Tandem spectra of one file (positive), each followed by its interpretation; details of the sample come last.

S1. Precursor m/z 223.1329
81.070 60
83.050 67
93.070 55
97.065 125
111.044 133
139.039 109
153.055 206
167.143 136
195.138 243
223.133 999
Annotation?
Ion formula C13H19O3+; adduct and structure open. Eluted at 9.9 min.
Annotated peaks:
81.070: C6H9+
83.050: C5H7O+
93.070: C7H9+
97.065: C6H9O+
111.044: C6H7O2+
139.039: C7H7O3+
153.055: C8H9O3+
167.143: C11H19O+
195.138: C12H19O2+
223.133: precursor

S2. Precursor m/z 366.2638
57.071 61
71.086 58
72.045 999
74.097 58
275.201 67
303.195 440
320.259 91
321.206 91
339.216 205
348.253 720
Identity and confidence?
Ion formula C21H36NO4+; adduct and structure open. Eluted at 10.0 min.
Annotated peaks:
57.071: C4H9+
71.086: C5H11+
72.045: C3H6NO+
74.097: C4H12N+
275.201: C18H27O2+
320.259: C20H34NO2+
321.206: C19H29O4+
348.253: C21H34NO3+

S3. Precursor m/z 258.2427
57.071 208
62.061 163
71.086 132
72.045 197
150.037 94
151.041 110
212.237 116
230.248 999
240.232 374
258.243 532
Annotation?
C15H32NO2+; most likely C15H31NO2 as [M+H]+. No structure assigned. Eluted at 10.0 min.
Annotated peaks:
57.071: C4H9+
62.061: C2H8NO+
71.086: C5H11+
72.045: C3H6NO+
212.237: C14H30N+
230.248: C14H32NO+
240.232: C15H30NO+
258.243: precursor
Candidates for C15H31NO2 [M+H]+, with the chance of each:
CCCCCCCCCCCCN(C=O)CCO (in silico), p=20%
other, p=80%

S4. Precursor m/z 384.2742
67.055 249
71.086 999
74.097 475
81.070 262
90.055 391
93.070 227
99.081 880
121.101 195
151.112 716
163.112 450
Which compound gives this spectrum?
Ion formula C21H38NO5+; adduct and structure open. Eluted at 10.0 min.
Annotated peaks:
67.055: C5H7+
71.086: C5H11+
74.097: C4H12N+
81.070: C6H9+
90.055: C3H8NO2+
93.070: C7H9+
99.081: C6H11O+
121.101: C9H13+
151.112: C10H15O+
163.112: C11H15O+

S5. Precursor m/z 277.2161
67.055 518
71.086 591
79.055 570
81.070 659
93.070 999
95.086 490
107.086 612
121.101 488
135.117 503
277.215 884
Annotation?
Unassigned. Eluted at 10.0 min.

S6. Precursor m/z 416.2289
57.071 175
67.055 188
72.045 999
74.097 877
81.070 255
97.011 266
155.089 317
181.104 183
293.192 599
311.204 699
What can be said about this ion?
Ion formula C21H38NO3S2+; adduct and structure open. Another ion of the same compound would help confirm this. Eluted at 10.0 min.
Annotated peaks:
57.071: C4H9+
67.055: C5H7+
72.045: C3H6NO+
74.097: C4H12N+
81.070: C6H9+
97.011: C5H5S+
155.089: C9H15S+
181.104: C11H17S+

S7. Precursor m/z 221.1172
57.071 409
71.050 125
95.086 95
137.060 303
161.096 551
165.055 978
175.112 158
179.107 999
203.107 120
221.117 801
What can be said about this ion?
Ion formula C13H17O3+; adduct and structure open. Eluted at 10.0 min.
Annotated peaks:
57.071: C4H9+
71.050: C4H7O+
95.086: C7H11+
137.060: C8H9O2+
161.096: C11H13O+
165.055: C9H9O3+
175.112: C12H15O+
179.107: C11H15O2+
203.107: C13H15O2+
221.117: precursor

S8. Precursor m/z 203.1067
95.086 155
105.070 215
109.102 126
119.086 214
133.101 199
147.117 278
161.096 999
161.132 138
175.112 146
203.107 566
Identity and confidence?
Ion formula C13H15O2+; adduct and structure open. Eluted at 10.1 min.
Annotated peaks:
95.086: C7H11+
105.070: C8H9+
119.086: C9H11+
133.101: C10H13+
147.117: C11H15+
161.096: C11H13O+
175.112: C12H15O+
203.107: precursor

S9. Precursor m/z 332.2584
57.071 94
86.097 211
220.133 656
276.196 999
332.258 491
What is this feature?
C21H34NO2+; most likely C21H33NO2 as [M+H]+. No structure assigned. Eluted at 10.1 min.
Annotated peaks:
57.071: C4H9+
86.097: C5H12N+
220.133: C13H18NO2+
276.196: C17H26NO2+
332.258: precursor
Candidates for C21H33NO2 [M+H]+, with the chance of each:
CC(C)(C)c1cc(CC(=O)N2CCCCC2)cc(C(C)(C)C)c1O (in silico), p=10%
CCC1COC(CCc2cc(C(C)(C)C)c(O)c(C(C)(C)C)c2)=N1, p=4%
CC(C)(C)c1cc(CC(=O)NC2CCCC2)cc(C(C)(C)C)c1O (in silico), p=3%
other, p=83%

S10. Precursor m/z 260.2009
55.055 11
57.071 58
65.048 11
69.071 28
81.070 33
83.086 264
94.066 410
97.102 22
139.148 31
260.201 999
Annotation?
Ion formula C17H26NO+; adduct and structure open. Eluted at 10.1 min.
Annotated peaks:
57.071: C4H9+
69.071: C5H9+
81.070: C6H9+
83.086: C6H11+
94.066: C6H8N+
97.102: C7H13+
139.148: C10H19+
260.201: precursor

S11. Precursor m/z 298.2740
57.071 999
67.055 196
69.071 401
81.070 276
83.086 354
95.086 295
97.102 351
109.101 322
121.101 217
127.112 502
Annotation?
Ion formula C18H36NO2+; adduct and structure open. Eluted at 10.1 min.
Annotated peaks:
57.071: C4H9+
67.055: C5H7+
69.071: C5H9+
81.070: C6H9+
83.086: C6H11+
95.086: C7H11+
97.102: C7H13+
109.101: C8H13+
121.101: C9H13+
127.112: C8H15O+

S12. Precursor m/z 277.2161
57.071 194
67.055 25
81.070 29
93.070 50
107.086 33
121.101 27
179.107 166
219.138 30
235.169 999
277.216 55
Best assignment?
Ion formula C18H29O2+; adduct and structure open. Eluted at 10.1 min.
Annotated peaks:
57.071: C4H9+
93.070: C7H9+
179.107: C11H15O2+
235.169: C15H23O2+
277.216: precursor

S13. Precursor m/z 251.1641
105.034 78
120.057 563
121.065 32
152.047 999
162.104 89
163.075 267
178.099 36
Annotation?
Ion formula C15H23O3+; adduct and structure open. Eluted at 10.1 min.
Annotated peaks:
105.034: C7H5O+
120.057: C8H8O+•
152.047: C8H8O3+•
163.075: C10H11O2+

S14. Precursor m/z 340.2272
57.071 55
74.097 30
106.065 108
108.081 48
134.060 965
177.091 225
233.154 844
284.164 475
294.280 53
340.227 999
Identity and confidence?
C22H30NO2+; most likely C22H29NO2 as [M+H]+. No structure assigned. Eluted at 10.1 min.
Annotated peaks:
57.071: C4H9+
106.065: C7H8N+
108.081: C7H10N+
134.060: C8H8NO+
177.091: C11H13O2+
233.154: C15H21O2+
284.164: C18H22NO2+
340.227: precursor
Candidates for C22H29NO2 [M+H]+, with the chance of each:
CN(C(=O)c1cc(C(C)(C)C)c(O)c(C(C)(C)C)c1)c1ccccc1 (in silico), p=12%
3,5-ditert-butyl-4-hydroxy-N-(4-methylphenyl)benzamide, Cc1ccc(NC(=O)c2cc(C(C)(C)C)c(O)c(C(C)(C)C)c2)cc1, p=5%
other, p=83%

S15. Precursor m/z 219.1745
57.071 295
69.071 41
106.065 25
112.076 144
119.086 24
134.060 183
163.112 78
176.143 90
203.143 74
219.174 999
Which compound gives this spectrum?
Ion formula C15H23O+; adduct and structure open. Eluted at 10.1 min.
Annotated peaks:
57.071: C4H9+
69.071: C5H9+
119.086: C9H11+
163.112: C11H15O+
203.143: C14H19O+
219.174: precursor

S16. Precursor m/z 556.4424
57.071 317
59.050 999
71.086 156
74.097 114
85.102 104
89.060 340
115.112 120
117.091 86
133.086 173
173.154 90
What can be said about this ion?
C28H62NO9+; most likely C28H58O9 as [M+NH4]+. No structure assigned. Likely class: Organooxygen compounds. Eluted at 10.1 min.
Annotated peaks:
57.071: C4H9+
59.050: C3H7O+
71.086: C5H11+
85.102: C6H13+
89.060: C4H9O2+
115.112: C7H15O+
117.091: C6H13O2+
133.086: C6H13O3+
173.154: C10H21O2+
Candidates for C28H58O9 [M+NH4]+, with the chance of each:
CCCCOCC(C)OCC(C)OCC(C)OCC(C)OCC(C)OCC(C)OCC(C)OCC(C)O, p=49%
CCCCOC(C)COC(C)COC(C)COC(C)COC(C)COC(C)COC(C)COC(C)CO, p=8%
other, p=43%

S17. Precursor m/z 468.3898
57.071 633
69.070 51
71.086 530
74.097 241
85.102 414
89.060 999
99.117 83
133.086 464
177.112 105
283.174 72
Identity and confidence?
Ion formula C24H54NO7+; adduct and structure open. Likely class: Organooxygen compounds. Eluted at 10.2 min.
Annotated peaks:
57.071: C4H9+
69.070: C5H9+
71.086: C5H11+
85.102: C6H13+
99.117: C7H15+

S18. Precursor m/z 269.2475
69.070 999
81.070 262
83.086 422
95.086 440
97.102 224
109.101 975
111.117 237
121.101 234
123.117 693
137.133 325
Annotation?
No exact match. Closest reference: FA 16:1 ([M+H]+ 255.2319), shifted by +14.0157 (+CH2). That gives C17H32O2 ([M+H]+). Reads as one more CH2 (methylated form or homolog). The link is tentative. Eluted at 10.2 min.
Annotated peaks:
69.070: C5H9+
81.070: C6H9+
83.086: C6H11+
95.086: C7H11+
97.102: C7H13+
109.101: C8H13+
111.117: C8H15+
121.101: C9H13+
123.117: C9H15+
137.133: C10H17+

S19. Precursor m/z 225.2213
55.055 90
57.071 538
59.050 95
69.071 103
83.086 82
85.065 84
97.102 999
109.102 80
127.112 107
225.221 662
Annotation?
Ion formula C15H29O+; adduct and structure open. Eluted at 10.2 min.
Annotated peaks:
55.055: C4H7+
57.071: C4H9+
59.050: C3H7O+
69.071: C5H9+
83.086: C6H11+
85.065: C5H9O+
97.102: C7H13+
109.102: C8H13+
127.112: C8H15O+
225.221: precursor

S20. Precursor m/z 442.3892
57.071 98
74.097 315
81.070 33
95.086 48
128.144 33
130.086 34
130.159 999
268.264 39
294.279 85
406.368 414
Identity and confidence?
C26H52NO4+; most likely C26H51NO4 as [M+H]+. No structure assigned. Eluted at 10.2 min.
Annotated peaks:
57.071: C4H9+
74.097: C4H12N+
95.086: C7H11+
130.159: C8H20N+
406.368: C26H48NO2+

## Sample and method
Mass spectrometer: Q Exactive HF
Preparation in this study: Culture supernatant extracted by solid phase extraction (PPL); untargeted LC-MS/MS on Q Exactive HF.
Run details: extract: solid phase extraction (PPL); material: culture supernatant
Study: Iron Oxidizing Bacteria Exo-Metabolomics
Tags: Non-targeted Metabolomics, Iron Oxidizing Bacteria, Exo-Metabolome
